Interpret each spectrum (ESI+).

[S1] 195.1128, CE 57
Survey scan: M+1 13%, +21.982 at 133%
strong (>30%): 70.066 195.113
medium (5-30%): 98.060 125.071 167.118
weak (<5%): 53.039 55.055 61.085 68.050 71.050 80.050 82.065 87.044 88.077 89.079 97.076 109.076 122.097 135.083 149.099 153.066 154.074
Composition C10H15N2O2+; not identified further. Likely class: Carboxylic acids and derivatives. Estimated probability 1.00. tR 135 s.
Candidates for C10H14N2O2 [M+H]+, with the chance of each: O=C1C2CCCN2C(=O)C2CCCN12 (46%); C=CCC1NC(=O)C2CCCN2C1=O (9%); 3,6-bis(prop-2-enyl)piperazine-2,5-dione, C=CCC1NC(=O)C(CC=C)NC1=O (3%); not listed (42%)

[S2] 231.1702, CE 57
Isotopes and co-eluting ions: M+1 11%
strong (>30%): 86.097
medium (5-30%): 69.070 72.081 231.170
Composition C11H23N2O3+; not identified further. Likely class: Carboxylic acids and derivatives. Estimated probability 1.00. tR 135 s.

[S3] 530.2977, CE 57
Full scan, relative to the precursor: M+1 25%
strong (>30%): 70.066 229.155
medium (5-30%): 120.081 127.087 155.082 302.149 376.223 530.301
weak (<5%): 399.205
Ion C27H40N5O6+, likely [M+H]+ of C27H39N5O6; structure open. Likely class: Polypeptides. Estimated probability 0.96. tR 136 s.
Candidates for C27H39N5O6 [M+H]+, with the chance of each: CCC(C)C(NC(=O)C1CCCN1C(=O)C(Cc1ccccc1)NC(=O)C1CCCN1C(=O)CN)C(=O)O (49%); CC(C)CC(NC(=O)C1CCCN1C(=O)C(Cc1ccccc1)NC(=O)C1CCCN1C(=O)CN)C(=O)O (21%); not listed (30%)

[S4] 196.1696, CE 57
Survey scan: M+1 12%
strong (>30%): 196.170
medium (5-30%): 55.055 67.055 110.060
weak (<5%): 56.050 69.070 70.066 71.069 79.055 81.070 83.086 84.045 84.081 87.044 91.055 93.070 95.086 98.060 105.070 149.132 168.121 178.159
Composition C12H22NO+; not identified further. Estimated probability 0.99. tR 137 s.

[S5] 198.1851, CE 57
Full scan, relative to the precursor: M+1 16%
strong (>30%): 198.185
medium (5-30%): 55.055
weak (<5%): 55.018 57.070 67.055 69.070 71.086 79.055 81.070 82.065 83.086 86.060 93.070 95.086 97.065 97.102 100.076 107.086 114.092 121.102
Neutral formula C12H23NO ([M+H]+); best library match Azacyclotridecan-2-one, SMILES O=C1CCCCCCCCCCCN1. The isomer N-Octyl-2-pyrrolidone (CCCCCCCCN1CCCC1=O) fits about as well. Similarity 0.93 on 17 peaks. tR 138 s.

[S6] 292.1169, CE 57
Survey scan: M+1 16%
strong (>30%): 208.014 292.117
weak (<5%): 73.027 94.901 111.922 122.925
No confident match or formula. tR 138 s.

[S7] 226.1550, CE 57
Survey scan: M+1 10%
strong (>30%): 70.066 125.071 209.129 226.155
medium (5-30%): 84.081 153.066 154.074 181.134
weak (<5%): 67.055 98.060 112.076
Peaks explained: 209.129 C11H17N2O2+, 70.066 C4H8N+. Ion C11H20N3O2+, likely [M+H]+ of C11H19N3O2; structure open. Likely class: Carboxylic acids and derivatives. Estimated probability 0.83. tR 139 s.
Candidates for C11H19N3O2 [M+H]+, with the chance of each: NCCCCC1NC(=O)C2CCCN2C1=O (30%); not listed (70%)

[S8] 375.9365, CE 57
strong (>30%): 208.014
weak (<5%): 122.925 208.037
Not annotated. tR 140 s.

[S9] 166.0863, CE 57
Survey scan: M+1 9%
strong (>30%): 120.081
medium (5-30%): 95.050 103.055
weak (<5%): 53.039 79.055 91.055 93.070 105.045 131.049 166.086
[M+H]+, C9H11NO2, NC(Cc1ccccc1)C(=O)O, Phenylalanine [level 2]. Belongs to Organic acids and derivatives > Carboxylic acids and derivatives. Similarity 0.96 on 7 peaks. tR 140 s.

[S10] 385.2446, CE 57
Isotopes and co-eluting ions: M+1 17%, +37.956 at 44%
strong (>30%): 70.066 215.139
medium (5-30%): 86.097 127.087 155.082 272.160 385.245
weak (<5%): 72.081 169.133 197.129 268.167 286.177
Ion C18H33N4O5+, likely [M+H]+ of C18H32N4O5; structure open. Likely class: Polypeptides. Estimated probability 0.96. tR 141 s.

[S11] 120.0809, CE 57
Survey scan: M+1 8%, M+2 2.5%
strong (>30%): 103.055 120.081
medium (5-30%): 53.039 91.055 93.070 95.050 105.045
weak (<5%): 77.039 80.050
Main product ions: 103.055 C8H7+, 91.055 C7H7+. Composition C8H10N+; not identified further. Possibly formed in the source. Estimated probability 1.00. tR 141 s.

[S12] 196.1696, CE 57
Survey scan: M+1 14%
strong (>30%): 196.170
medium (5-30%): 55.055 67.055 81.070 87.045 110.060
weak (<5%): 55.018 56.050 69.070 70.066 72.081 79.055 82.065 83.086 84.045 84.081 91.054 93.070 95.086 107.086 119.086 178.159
Composition C12H22NO+; not identified further. Estimated probability 1.00. tR 141 s.

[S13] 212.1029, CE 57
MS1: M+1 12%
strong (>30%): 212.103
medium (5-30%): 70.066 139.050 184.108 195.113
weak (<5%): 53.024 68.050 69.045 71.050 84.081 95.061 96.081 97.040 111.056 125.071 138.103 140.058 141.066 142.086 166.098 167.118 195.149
Composition C9H14N3O3+; not identified further. Estimated probability 0.98. tR 142 s.

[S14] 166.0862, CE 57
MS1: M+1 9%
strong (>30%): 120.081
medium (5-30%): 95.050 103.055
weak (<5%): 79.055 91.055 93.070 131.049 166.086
The precursor loses CH2O2 (formic acid (or H2O + CO)) to 120.081, C2H5NO2 (glycine) to 91.055. Characteristic ions: 120.081 phenylalanine immonium, 91.055 benzyl/tropylium. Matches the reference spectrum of Phenylalanine. Formula C9H11NO2, ion [M+H]+, structure NC(Cc1ccccc1)C(=O)O. Belongs to Carboxylic acids and derivatives. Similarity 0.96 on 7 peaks. tR 145 s.

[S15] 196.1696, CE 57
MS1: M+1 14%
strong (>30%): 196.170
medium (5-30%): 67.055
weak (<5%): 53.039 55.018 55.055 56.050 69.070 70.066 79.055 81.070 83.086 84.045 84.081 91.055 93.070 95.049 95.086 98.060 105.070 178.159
Composition C12H22NO+; not identified further. Estimated probability 1.00. tR 146 s.

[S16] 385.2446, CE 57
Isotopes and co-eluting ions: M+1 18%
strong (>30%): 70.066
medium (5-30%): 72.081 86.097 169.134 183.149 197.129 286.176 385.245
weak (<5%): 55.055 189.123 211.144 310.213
Ion C18H33N4O5+, likely [M+H]+ of C18H32N4O5; structure open. Likely class: Polypeptides. Estimated probability 0.99. tR 146 s.
Candidates for C18H32N4O5 [M+H]+, with the chance of each: CC(C)CC(NC(=O)C1CCCN1C(=O)C(N)C(C)C)C(=O)NCC(=O)O (in silico) (14%); CCC(C)C(NC(=O)C1CCCN1C(=O)C(N)C(C)C)C(=O)NCC(=O)O (in silico) (5%); not listed (81%)

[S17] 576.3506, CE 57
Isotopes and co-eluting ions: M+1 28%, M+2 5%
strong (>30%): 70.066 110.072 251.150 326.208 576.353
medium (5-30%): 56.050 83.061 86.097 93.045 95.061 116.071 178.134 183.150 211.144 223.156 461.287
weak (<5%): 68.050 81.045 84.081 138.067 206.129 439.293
Ion C28H46N7O6+, likely [M+H]+ of C28H45N7O6; structure open. Likely class: Polypeptides. Estimated probability 0.97. tR 148 s.
Candidates for C28H45N7O6 [M+H]+, with the chance of each: CC(C)CC(NC(=O)C1CCCN1C(=O)C(CC(C)C)NC(=O)C(N)Cc1cnc[nH]1)C(=O)N1CCCC1C(=O)O (30%); CC(C)CC(N)C(=O)NC(Cc1cnc[nH]1)C(=O)N1CCCC1C(=O)NC(CC(C)C)C(=O)N1CCCC1C(=O)O (in silico) (4%); not listed (66%)

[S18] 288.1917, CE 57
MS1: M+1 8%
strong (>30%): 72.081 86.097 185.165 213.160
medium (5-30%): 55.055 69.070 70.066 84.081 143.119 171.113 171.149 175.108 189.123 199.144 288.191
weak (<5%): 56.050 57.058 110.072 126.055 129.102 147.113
Ion C13H26N3O4+, likely [M+H]+ of C13H25N3O4; structure open. Likely class: Polypeptides. Estimated probability 0.98. tR 149 s.
Candidates for C13H25N3O4 [M+H]+, with the chance of each: Ile-Val-Gly, CCC(C)C(N)C(=O)NC(C(=O)NCC(=O)O)C(C)C (43%); Val-Ile-Gly, CCC(C)C(NC(=O)C(N)C(C)C)C(=O)NCC(=O)O (4%); not listed (53%)

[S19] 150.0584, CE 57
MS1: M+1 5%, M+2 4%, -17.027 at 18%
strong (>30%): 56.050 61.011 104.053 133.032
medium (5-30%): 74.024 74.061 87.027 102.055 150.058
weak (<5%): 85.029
[M+H]+ of Methionine (C5H11NO2S); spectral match. CSCCC(N)C(=O)O. (Organic acids and derivatives > Carboxylic acids and derivatives). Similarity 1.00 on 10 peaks. tR 150 s.

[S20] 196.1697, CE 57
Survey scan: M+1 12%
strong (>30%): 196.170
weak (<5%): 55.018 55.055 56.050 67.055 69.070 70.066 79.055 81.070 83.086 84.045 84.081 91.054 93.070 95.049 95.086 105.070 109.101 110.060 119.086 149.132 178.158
Ion C12H22NO+, likely [M+H]+ of C12H21NO; structure open. Estimated probability 0.74. tR 150 s.
Candidates for C12H21NO [M+H]+, with the chance of each: 5-[(E)-oct-1-enyl]pyrrolidin-2-one, CCCCCCC=CC1CCC(=O)N1 (16%); not listed (84%)

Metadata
Acquired on: Thermo Q Exactive HF hybrid Orbitrap
Preparation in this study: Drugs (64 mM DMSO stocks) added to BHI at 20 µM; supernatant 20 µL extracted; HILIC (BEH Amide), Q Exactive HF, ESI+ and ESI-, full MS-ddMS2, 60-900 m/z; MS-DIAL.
Treatment: Desipraminehydrochloride
Run type: medium control
Dose: 20 µM
Material: bacterial growth medium
Medium: Brain Heart Infusion
Project: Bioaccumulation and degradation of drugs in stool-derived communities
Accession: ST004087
